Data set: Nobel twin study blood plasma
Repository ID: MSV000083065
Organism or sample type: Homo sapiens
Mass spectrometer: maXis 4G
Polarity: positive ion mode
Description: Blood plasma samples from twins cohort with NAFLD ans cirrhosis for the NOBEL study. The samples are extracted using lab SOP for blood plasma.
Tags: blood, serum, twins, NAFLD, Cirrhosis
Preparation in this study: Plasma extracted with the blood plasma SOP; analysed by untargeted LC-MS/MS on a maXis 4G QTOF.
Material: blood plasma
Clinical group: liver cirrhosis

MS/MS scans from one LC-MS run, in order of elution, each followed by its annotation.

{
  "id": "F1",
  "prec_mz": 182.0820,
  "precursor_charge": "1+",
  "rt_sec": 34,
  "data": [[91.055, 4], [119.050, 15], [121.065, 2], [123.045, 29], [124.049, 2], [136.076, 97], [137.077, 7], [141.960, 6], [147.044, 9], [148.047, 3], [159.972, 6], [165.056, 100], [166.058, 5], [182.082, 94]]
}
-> C9H11NO3, seen as [M+H]+. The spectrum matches Tyrosine, Oc1ccc(CC(N)C(=O)O)cc1 (MSI level 2). Belongs to Carboxylic acids and derivatives.
Peak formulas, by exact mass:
  91.055 C7H7+ (C2H5NO3 lost)
  119.050 C8H7O+ (CH5NO2 lost)
  123.045 C7H7O2+ (C2H5NO lost)
  136.076 C8H10NO+ (CH2O2 lost)
  147.044 C9H7O2+ (H2O + NH3 lost)
  165.056 C9H9O3+ (NH3 lost)
  182.082 C9H12NO3+ precursor

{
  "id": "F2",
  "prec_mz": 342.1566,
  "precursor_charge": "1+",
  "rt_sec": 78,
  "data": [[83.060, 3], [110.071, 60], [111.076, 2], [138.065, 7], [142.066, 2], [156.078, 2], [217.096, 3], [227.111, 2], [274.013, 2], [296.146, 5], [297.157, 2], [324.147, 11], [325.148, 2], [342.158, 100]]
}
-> The ion is C17H20N5O3+. Class: Carboxylic acids and derivatives.
Peak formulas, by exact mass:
  83.060 C4H7N2+
  110.071 C5H8N3+
  324.147 C17H18N5O2+ (H2O lost)
  342.158 C17H20N5O3+ precursor

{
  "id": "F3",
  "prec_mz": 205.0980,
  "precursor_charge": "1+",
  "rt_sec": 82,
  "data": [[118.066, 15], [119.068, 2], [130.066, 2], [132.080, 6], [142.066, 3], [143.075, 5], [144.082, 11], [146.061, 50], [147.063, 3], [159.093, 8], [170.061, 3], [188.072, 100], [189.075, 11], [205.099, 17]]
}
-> Neutral formula C11H12N2O2 ([M+H]+); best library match Tryptophan, SMILES NC(Cc1c[nH]c2ccccc12)C(=O)O. Could also be O=C(O)CNCc1c[nH]c2ccccc12. Class: Indoles and derivatives.
Peak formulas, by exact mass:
  118.066 C8H8N+ (C3H5NO2 lost)
  130.066 C9H8N+ (C2H5NO2 lost)
  132.080 C9H10N+ (C2H3NO2 lost)
  142.066 C10H8N+ (CH5NO2 lost)
  144.082 C10H10N+ (CH3NO2 lost)
  146.061 C9H8NO+ (C2H5NO lost)
  159.093 C10H11N2+ (CH2O2 lost)
  170.061 C11H8NO+ (H2O + NH3 lost)
  188.072 C11H10NO2+ (NH3 lost)
  205.099 C11H13N2O2+ precursor

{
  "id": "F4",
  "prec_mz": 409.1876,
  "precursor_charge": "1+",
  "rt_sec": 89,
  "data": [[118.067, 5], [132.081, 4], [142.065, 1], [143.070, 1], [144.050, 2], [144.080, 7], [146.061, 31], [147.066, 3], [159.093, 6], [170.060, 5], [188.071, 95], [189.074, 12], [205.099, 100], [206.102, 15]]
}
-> The ion is C22H25N4O4+.
Peak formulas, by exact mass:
  146.061 C9H8NO+
  159.093 C10H11N2+
  170.060 C11H8NO+
  188.071 C11H10NO2+
  205.099 C11H13N2O2+

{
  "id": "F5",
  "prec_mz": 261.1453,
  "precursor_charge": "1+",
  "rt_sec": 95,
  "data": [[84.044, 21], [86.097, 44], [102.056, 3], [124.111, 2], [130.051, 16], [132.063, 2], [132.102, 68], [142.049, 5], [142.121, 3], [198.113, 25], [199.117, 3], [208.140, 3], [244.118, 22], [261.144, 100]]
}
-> [M+H]+, C11H20N2O5, CC(C)CC(N=C(O)CCC(N)C(=O)O)C(=O)O, gamma-Glutamylleucine [level 2] Isomers are not excluded.
Peak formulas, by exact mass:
  84.044 C4H6NO+
  86.097 C5H12N+
  102.056 C4H8NO2+
  130.051 C5H8NO3+
  132.102 C6H14NO2+
  198.113 C10H16NO3+ (CH5NO2 lost)
  244.118 C11H18NO5+ (NH3 lost)
  261.144 C11H21N2O5+ precursor

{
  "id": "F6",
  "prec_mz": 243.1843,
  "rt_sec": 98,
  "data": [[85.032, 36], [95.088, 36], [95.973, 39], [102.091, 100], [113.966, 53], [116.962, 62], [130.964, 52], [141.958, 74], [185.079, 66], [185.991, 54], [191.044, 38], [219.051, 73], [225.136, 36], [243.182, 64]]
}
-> No annotation.

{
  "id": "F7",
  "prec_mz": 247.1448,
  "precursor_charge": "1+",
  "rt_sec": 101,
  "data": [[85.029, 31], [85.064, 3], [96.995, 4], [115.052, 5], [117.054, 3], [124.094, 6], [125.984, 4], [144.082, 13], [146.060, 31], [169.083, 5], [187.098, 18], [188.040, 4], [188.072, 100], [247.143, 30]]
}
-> The ion is C14H19N2O2+. Class: Carboxylic acids and derivatives.
Peak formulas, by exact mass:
  85.029 C4H5O2+
  115.052 C4H7N2O2+
  144.082 C10H10N+
  146.060 C9H8NO+
  188.072 C11H10NO2+ (C3H9N lost)
  247.143 C14H19N2O2+ precursor

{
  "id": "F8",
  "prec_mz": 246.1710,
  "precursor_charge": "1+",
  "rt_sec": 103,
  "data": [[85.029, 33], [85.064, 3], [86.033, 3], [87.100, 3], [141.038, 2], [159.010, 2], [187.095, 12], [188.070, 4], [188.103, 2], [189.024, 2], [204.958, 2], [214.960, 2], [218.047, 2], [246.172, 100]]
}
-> The ion is C12H24NO4+.
Peak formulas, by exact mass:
  85.029 C4H5O2+
  85.064 C5H9O+
  246.172 C12H24NO4+ precursor

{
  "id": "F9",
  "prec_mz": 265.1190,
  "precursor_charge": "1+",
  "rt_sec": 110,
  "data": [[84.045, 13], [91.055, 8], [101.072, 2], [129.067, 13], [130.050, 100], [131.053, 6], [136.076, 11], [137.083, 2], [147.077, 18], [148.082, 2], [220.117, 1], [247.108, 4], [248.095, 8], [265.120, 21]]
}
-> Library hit: Phenylacetylglutamine; C13H16N2O4; [M+H]+; NC(=O)CCC(NC(=O)Cc1ccccc1)C(=O)O. Compound class: Carboxylic acids and derivatives.
Peak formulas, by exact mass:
  84.045 C4H6NO+
  91.055 C7H7+ benzyl/tropylium
  101.072 C4H9N2O+
  129.067 C5H9N2O2+
  130.050 C5H8NO3+ (*C(CCC(N)=O)C(=O)O)
  136.076 C8H10NO+ (*NC(=O)Cc1ccccc1)
  147.077 C5H11N2O3+ (*NC(CCC(N)=O)C(=O)O)
  247.108 C13H15N2O3+ (H2O lost)
  248.095 C13H14NO4+ (NH3 lost)
  265.120 C13H17N2O4+ precursor

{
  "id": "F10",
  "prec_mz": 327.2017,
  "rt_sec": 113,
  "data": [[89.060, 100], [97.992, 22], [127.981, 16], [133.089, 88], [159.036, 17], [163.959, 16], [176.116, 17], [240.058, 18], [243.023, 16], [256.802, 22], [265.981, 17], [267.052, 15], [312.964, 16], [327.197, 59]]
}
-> Not annotated.

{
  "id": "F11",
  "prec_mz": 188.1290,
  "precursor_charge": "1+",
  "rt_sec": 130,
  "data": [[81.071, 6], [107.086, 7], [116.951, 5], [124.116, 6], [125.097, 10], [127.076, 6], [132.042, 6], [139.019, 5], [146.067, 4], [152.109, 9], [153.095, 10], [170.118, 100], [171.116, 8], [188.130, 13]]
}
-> Ion C9H18NO3+, likely [M+H]+ of C9H17NO3; structure open. Class: Fatty Acyls.
Structure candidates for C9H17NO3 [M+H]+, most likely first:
  9-amino-9-oxononanoic acid, NC(=O)CCCCCCCC(=O)O: 0.24
  3-(2-amino-2-oxoethyl)-5-methylhexanoic acid, CC(C)CC(CC(N)=O)CC(=O)O: 0.05
  something else: 0.71
Peak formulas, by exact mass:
  81.071 C6H9+
  107.086 C8H11+ (CH7NO3 lost)
  125.097 C8H13O+ (CH5NO2 lost)
  127.076 C7H11O2+ (C2H7NO lost)
  152.109 C9H14NO+ (2 H2O lost)
  170.118 C9H16NO2+ (H2O lost)
  188.130 C9H18NO3+ precursor

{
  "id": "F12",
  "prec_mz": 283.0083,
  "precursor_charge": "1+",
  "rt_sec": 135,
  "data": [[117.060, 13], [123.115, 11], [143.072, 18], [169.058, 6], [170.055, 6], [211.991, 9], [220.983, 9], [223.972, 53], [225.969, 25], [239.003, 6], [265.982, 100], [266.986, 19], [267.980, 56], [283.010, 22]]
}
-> Ion C11H12BrN2O2+, likely [M+H]+ of C11H11BrN2O2; structure open. Class: Indoles and derivatives.
Structure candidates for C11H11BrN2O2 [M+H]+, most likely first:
  5-Bromo-tryptophan, NC(Cc1c[nH]c2ccc(Br)cc12)C(=O)O: 0.11
  2-amino-3-(6-bromo-1H-indol-3-yl)propanoic acid, NC(Cc1c[nH]c2cc(Br)ccc12)C(=O)O: 0.11
  something else: 0.78
Peak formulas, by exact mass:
  223.972 C9H7BrNO+ (C2H5NO lost)
  265.982 C11H9BrNO2+ (NH3 lost)
  283.010 C11H12BrN2O2+ precursor

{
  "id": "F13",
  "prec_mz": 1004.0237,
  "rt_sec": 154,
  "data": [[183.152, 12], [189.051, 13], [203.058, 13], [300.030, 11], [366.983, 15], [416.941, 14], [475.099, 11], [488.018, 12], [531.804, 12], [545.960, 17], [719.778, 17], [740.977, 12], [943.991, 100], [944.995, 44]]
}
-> Unknown.

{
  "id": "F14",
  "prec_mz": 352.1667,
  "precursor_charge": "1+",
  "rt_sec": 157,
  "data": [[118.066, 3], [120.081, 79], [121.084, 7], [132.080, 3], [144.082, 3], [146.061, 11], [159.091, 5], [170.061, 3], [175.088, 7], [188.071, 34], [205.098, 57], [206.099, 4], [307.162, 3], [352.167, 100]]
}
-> [M+H]+ of H-phe-trp-oh (C20H21N3O3); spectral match. c1ccc(CC(N)C(=O)NC(Cc2c[nH]c3ccccc23)C(=O)O)cc1.
Peak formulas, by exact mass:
  120.081 C8H10N+ phenylalanine immonium
  146.061 C9H8NO+
  159.091 C10H11N2+ tryptophan immonium
  175.088 C10H11N2O+
  188.071 C11H10NO2+ (*C(Cc1c[nH]c2ccccc12)C(=O)O)
  205.098 C11H13N2O2+ (*NC(Cc1c[nH]c2ccccc12)C(=O)O)
  352.167 C20H22N3O3+ precursor

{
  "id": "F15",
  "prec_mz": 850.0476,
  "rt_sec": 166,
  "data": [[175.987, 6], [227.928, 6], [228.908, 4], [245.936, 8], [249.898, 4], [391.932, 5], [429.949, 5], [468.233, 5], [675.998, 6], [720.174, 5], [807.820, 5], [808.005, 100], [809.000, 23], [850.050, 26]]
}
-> Unknown.

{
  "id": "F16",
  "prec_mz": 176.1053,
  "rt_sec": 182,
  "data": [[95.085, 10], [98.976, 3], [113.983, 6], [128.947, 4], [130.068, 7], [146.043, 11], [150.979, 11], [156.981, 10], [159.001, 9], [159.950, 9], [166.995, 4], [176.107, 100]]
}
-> Not annotated.

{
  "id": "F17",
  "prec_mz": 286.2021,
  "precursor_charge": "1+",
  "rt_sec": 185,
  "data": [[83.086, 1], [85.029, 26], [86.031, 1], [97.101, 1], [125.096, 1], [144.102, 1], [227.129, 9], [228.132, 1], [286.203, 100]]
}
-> The ion is C15H28NO4+. Class: Fatty Acyls.
Peak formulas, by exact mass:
  85.029 C4H5O2+
  97.101 C7H13+
  125.096 C8H13O+
  144.102 C7H14NO2+
  227.129 C12H19O4+ (C3H9N lost)
  286.203 C15H28NO4+ precursor

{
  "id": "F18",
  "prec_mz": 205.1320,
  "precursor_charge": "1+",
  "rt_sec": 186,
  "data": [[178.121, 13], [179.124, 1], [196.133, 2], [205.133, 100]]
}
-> The ion is C10H18N2NaO+.
Peak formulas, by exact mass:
  178.121 C9H17NNaO+ (HCN lost)
  205.133 C10H18N2NaO+ precursor

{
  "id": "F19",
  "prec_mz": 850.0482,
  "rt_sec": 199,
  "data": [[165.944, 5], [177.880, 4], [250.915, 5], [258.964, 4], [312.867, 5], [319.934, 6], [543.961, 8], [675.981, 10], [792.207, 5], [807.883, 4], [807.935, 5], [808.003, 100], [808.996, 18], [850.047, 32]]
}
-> Unknown.

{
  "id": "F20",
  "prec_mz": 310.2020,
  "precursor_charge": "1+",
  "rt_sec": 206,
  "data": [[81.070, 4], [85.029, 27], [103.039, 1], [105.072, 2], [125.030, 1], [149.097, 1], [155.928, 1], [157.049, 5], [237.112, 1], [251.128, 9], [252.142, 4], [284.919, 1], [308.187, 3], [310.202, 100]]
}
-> Level 3: CAR 10:3 | C17H27NO4 | [M+H]+. Double-bond position and branching are not determined.
Peak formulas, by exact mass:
  81.070 C6H9+
  85.029 C4H5O2+
  103.039 C4H7O3+
  149.097 C10H13O+
  157.049 C7H9O4+
  237.112 C13H17O4+ (C4H11N lost)
  251.128 C14H19O4+ (C3H9N lost)
  310.202 C17H28NO4+ precursor

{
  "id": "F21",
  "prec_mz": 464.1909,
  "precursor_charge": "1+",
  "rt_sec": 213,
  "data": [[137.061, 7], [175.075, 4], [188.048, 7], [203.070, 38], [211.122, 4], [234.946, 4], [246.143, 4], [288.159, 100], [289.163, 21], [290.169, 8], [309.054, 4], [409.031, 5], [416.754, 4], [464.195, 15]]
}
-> Ion C23H30NO9+, likely [M+H]+ of C23H29NO9; structure open.
Structure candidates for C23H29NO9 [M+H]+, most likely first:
  COc1cc(C=CC=CC(=O)N2CCCCC2)ccc1OC1OC(C(=O)O)C(O)C(O)C1O (in silico): 0.20
  something else: 0.80
Peak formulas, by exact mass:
  137.061 C8H9O2+
  175.075 C11H11O2+
  203.070 C12H11O3+
  288.159 C17H22NO3+
  464.195 C23H30NO9+ precursor

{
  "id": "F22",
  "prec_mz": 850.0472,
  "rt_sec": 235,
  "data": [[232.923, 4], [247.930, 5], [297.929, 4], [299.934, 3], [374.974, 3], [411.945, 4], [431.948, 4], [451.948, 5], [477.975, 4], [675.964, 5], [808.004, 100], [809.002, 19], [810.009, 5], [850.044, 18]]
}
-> Unknown.

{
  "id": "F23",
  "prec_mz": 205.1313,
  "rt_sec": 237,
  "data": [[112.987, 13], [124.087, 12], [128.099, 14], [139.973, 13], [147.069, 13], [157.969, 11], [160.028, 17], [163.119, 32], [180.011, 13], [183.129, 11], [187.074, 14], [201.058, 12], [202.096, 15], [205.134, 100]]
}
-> Unassigned.

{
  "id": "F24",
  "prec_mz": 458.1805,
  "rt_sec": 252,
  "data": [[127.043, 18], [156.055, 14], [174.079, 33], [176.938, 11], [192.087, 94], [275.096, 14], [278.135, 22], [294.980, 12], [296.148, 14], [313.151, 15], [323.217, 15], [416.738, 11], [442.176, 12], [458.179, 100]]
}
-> Unassigned.

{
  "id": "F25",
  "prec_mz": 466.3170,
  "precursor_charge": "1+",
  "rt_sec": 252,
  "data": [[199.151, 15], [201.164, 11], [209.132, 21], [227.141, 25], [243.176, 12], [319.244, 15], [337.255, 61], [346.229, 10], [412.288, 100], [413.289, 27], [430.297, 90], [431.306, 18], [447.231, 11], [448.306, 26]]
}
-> Level 3: C26H43NO6 | [M+H]+ | glycocholic acid or isomer | CC(CCC(=O)NCC(=O)O)C1CCC2C3C(O)CC4CC(O)CCC4(C)C3CC(O)C12C.
Peak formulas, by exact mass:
  201.164 C15H21+
  209.132 C16H17+
  243.176 C17H23O+
  319.244 C24H31+
  337.255 C24H33O+
  412.288 C26H38NO3+ (3 H2O lost)
  430.297 C26H40NO4+ (2 H2O lost)
  448.306 C26H42NO5+ (H2O lost)

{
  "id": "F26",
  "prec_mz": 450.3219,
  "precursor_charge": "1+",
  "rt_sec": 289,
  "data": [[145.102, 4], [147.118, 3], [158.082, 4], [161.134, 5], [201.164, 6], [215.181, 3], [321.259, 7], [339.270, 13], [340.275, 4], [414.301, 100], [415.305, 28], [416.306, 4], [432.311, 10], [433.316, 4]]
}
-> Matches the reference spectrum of Glycoursodeoxycholic acid. Formula C26H43NO5, ion [M+H]+, structure CC(CCC(=O)NCC(=O)O)C1CCC2C3C(O)CC4CC(O)CCC4(C)C3CCC12C. A positional isomer or stereoisomer could give the same spectrum.
Peak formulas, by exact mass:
  147.118 C11H15+
  158.082 C7H12NO3+ (*C(C)CCC(=O)NCC(=O)O)
  161.134 C12H17+
  201.164 C15H21+
  215.181 C16H23+
  321.259 C24H33+
  339.270 C24H35O+
  414.301 C26H40NO3+ (2 H2O lost)
  432.311 C26H42NO4+ (H2O lost)

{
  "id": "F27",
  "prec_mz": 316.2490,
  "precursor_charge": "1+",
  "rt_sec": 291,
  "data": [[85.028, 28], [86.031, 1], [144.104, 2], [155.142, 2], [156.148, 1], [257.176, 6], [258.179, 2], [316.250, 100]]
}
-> The ion is C17H34NO4+. Class: Fatty Acyls.
Peak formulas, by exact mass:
  85.028 C4H5O2+
  155.142 C10H19O+
  257.176 C14H25O4+ (C3H9N lost)
  316.250 C17H34NO4+ precursor

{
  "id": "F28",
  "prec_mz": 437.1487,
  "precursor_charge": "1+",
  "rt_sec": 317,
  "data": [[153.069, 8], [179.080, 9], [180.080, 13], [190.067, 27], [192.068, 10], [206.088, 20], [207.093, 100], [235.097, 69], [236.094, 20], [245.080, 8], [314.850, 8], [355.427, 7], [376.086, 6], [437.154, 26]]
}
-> [M+H]+ of C22H21ClN6O2. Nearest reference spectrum Losartan carboxylic acid, CCCCc1nc(Cl)c(C(=O)O)n1Cc1ccc(-c2ccccc2-c2nn[nH]n2)cc1; the fit is partial, so an isomer is as likely. Belongs to Benzene and substituted derivatives.
Peak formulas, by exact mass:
  190.067 C14H8N+
  437.154 C22H22ClN6O2+ precursor

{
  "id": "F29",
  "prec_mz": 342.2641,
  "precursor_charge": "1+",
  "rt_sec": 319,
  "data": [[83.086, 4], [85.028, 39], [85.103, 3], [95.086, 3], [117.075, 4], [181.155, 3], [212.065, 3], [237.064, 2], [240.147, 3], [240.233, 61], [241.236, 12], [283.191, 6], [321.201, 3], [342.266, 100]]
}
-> Level 3: CAR 12:1 | C19H35NO4 | [M+H]+.
Peak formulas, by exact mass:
  83.086 C6H11+
  85.028 C4H5O2+
  85.103 C6H13+
  95.086 C7H11+
  240.233 C15H30NO+
  283.191 C16H27O4+ (C3H9N lost)
  342.266 C19H36NO4+ precursor

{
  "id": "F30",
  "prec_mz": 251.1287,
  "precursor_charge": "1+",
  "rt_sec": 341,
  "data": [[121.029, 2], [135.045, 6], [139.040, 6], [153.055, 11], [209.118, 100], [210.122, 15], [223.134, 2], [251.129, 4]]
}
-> The ion is C14H19O4+.
Structure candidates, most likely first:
  CCCCCc1oc(CCC(=O)O)c(C(=O)O)c1C as [M+H-H2O]+: 0.12
  (7-methoxy-2,2-dimethyl-3,4-dihydrochromen-6-yl) acetate, COc1cc2c(cc1OC(C)=O)CCC(C)(C)O2 as [M+H]+: 0.10
  something else: 0.78
Peak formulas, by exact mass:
  135.045 C8H7O2+
  139.040 C7H7O3+
  153.055 C8H9O3+ (C6H10O lost)
  209.118 C12H17O3+ (C2H2O lost)
  251.129 C14H19O4+ precursor

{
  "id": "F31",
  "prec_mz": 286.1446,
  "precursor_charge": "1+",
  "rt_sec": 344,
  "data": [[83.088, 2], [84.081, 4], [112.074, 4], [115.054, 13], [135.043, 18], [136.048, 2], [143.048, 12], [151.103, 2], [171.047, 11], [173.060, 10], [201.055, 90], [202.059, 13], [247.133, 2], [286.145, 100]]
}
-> Putatively Piperine (C17H19NO3, [M+H]+): O=C(C=CC=Cc1ccc2c(c1)OCO2)N1CCCCC1 No standard was run, so an isomer is possible.
Peak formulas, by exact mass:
  84.081 C5H10N+ tetrahydropyridinium (piperidine type)
  115.054 C9H7+
  135.043 C8H7O2+
  173.060 C11H9O2+ (*C=CC=Cc1ccc2c(c1)OCO2)
  201.055 C12H9O3+ (*C(=O)C=CC=Cc1ccc2c(c1)OCO2)
  286.145 C17H20NO3+ precursor

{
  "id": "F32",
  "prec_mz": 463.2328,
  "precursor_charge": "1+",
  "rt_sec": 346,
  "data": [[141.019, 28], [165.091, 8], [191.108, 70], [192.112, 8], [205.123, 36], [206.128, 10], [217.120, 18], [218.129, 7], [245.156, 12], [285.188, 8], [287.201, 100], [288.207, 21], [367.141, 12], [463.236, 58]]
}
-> The ion is C25H35O8+.
Peak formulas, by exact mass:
  141.019 C6H5O4+
  165.091 C10H13O2+
  191.108 C12H15O2+
  205.123 C13H17O2+
  245.156 C16H21O2+
  285.188 C19H25O2+
  287.201 C19H27O2+
  367.141 C18H23O8+ (C7H12 lost)
  463.236 C25H35O8+ precursor

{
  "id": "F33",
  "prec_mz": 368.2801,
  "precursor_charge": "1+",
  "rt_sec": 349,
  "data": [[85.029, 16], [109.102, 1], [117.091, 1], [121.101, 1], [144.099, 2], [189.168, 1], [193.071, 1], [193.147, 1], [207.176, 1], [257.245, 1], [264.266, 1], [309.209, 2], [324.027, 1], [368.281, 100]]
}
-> The ion is C21H38NO4+. Class: Fatty Acyls.
Peak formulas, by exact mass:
  85.029 C4H5O2+
  109.102 C8H13+
  117.091 C6H13O2+
  121.101 C9H13+
  207.176 C14H23O+
  309.209 C18H29O4+ (C3H9N lost)
  368.281 C21H38NO4+ precursor
